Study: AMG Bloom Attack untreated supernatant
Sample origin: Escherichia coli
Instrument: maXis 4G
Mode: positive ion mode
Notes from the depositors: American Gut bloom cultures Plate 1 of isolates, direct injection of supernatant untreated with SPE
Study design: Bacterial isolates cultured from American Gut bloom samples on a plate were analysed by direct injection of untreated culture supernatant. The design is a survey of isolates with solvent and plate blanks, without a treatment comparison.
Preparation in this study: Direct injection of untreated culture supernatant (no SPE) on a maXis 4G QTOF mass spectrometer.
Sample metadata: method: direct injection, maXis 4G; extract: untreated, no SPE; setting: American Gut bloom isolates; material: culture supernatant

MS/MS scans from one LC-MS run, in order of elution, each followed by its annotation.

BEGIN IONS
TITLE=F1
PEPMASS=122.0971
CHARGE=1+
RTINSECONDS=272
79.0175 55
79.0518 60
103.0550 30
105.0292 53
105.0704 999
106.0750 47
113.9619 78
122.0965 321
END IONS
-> Ion formula C8H12N+; adduct and structure open. Estimated probability 1.00.

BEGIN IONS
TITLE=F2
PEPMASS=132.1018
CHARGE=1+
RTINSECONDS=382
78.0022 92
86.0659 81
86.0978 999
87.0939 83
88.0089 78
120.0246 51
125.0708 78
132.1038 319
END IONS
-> Likely formula C6H13NO2 ([M+H]+, ion C6H14NO2+). Estimated probability 0.97.
Structure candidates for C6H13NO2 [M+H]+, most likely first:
  Isoleucine, CCC(C)C(N)C(=O)O: 0.20
  Leucine, CC(C)CC(N)C(=O)O: 0.05
  none of these: 0.75

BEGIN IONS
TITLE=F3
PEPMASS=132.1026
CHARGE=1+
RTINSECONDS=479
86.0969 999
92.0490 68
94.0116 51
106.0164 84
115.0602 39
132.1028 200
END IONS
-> Likely formula C6H13NO2 ([M+H]+, ion C6H14NO2+). Estimated probability 0.97.
Structure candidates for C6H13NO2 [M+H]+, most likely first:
  Isoleucine, CCC(C)C(N)C(=O)O: 0.30
  Leucine, CC(C)CC(N)C(=O)O: 0.04
  none of these: 0.66

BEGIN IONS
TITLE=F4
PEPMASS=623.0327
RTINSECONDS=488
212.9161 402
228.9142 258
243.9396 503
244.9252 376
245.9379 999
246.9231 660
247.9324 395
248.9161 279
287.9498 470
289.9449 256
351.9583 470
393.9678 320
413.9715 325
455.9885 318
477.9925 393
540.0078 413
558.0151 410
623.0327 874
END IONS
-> Unassigned.

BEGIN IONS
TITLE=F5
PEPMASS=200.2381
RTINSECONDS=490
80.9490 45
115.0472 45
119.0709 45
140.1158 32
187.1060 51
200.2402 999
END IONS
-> No annotation.

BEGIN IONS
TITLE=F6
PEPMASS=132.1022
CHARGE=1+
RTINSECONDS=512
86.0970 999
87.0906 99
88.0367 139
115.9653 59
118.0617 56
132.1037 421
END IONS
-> Likely formula C6H13NO2 ([M+H]+, ion C6H14NO2+). Likely class: Carboxylic acids and derivatives. Estimated probability 0.95.
Structure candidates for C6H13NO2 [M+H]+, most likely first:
  Isoleucine, CCC(C)C(N)C(=O)O: 0.30
  Leucine, CC(C)CC(N)C(=O)O: 0.04
  none of these: 0.66

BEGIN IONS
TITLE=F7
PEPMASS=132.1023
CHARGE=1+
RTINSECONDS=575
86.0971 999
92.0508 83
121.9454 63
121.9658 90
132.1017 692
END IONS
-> Likely formula C6H13NO2 ([M+H]+, ion C6H14NO2+). Likely class: Carboxylic acids and derivatives. Estimated probability 0.97.
Structure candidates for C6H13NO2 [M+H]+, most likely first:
  Isoleucine, CCC(C)C(N)C(=O)O: 0.30
  Leucine, CC(C)CC(N)C(=O)O: 0.04
  none of these: 0.66

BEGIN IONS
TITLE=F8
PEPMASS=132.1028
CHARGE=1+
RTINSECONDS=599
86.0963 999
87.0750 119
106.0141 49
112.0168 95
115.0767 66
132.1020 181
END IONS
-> Likely formula C6H13NO2 ([M+H]+, ion C6H14NO2+). Estimated probability 0.91.
Structure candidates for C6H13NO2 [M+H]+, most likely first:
  Isoleucine, CCC(C)C(N)C(=O)O: 0.30
  Leucine, CC(C)CC(N)C(=O)O: 0.04
  (2-amino-3-methylbutan-2-yl) formate, CC(C)C(C)(N)OC=O: 0.03
  none of these: 0.63

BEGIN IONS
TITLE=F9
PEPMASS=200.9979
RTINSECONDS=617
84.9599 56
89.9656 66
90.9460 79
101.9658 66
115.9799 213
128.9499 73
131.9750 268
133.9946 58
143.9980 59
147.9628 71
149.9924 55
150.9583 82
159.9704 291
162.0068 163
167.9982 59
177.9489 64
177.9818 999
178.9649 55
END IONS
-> Unknown.

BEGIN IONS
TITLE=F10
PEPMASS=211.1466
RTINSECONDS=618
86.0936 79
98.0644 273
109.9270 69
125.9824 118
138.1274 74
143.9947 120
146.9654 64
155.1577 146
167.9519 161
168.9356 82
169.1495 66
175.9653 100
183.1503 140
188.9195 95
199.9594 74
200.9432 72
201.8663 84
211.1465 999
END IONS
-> Unknown.

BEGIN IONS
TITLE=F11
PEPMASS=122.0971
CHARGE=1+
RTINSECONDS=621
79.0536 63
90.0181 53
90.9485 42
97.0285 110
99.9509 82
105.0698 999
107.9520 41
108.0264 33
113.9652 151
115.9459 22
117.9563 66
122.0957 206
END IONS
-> Ion formula C8H12N+; adduct and structure open. Estimated probability 0.98.

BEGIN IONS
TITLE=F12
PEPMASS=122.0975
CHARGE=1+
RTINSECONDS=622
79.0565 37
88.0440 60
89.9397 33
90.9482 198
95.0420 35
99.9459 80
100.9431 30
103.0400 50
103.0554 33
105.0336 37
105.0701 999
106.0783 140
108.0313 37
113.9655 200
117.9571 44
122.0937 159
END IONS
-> Ion formula C8H12N+; adduct and structure open. Estimated probability 0.98.

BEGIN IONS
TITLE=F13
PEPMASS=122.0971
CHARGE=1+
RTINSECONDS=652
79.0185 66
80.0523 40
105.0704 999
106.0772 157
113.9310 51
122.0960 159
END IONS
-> Ion formula C8H12N+; adduct and structure open. Estimated probability 1.00.

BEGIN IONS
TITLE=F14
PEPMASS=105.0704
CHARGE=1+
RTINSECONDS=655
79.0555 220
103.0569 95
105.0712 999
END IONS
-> Ion formula C8H9+; adduct and structure open. Estimated probability 1.00.
Structure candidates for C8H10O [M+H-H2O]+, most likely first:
  1-Phenylethanol, CC(O)c1ccccc1: 0.26
  1-ethenylcyclohexa-2,4-dien-1-ol, C=CC1(O)C=CC=CC1: 0.04
  none of these: 0.70

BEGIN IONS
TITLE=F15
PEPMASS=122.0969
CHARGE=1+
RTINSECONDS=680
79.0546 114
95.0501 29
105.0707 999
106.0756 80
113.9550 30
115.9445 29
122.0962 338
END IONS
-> Ion formula C8H12N+; adduct and structure open. Estimated probability 1.00.

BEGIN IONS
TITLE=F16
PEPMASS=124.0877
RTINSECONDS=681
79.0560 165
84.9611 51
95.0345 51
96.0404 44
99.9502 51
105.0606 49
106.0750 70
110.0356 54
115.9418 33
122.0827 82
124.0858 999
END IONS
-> No annotation.

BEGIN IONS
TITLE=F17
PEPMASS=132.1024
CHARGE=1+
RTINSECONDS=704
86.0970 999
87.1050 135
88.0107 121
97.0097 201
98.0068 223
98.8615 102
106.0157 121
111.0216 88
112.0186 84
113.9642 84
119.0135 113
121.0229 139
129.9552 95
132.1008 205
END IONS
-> Likely formula C6H13NO2 ([M+H]+, ion C6H14NO2+). Estimated probability 0.92.
Structure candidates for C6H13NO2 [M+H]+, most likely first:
  Leucine, CC(C)CC(N)C(=O)O: 0.48
  Isoleucine, CCC(C)C(N)C(=O)O: 0.07
  none of these: 0.45

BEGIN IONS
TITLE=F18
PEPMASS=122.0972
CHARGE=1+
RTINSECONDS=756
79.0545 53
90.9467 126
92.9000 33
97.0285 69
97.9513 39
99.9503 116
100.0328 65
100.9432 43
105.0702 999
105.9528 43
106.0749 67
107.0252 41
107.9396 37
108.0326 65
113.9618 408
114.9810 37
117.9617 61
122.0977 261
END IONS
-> Ion formula C8H12N+; adduct and structure open. Likely class: Benzene and substituted derivatives. Estimated probability 0.98.

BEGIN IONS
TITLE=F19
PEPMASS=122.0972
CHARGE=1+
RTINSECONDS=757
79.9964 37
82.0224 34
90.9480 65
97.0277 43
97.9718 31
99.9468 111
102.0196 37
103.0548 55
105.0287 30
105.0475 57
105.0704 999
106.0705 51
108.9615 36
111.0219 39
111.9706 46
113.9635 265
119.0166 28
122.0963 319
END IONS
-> Ion formula C8H12N+; adduct and structure open. Likely class: Benzene and substituted derivatives. Estimated probability 0.98.
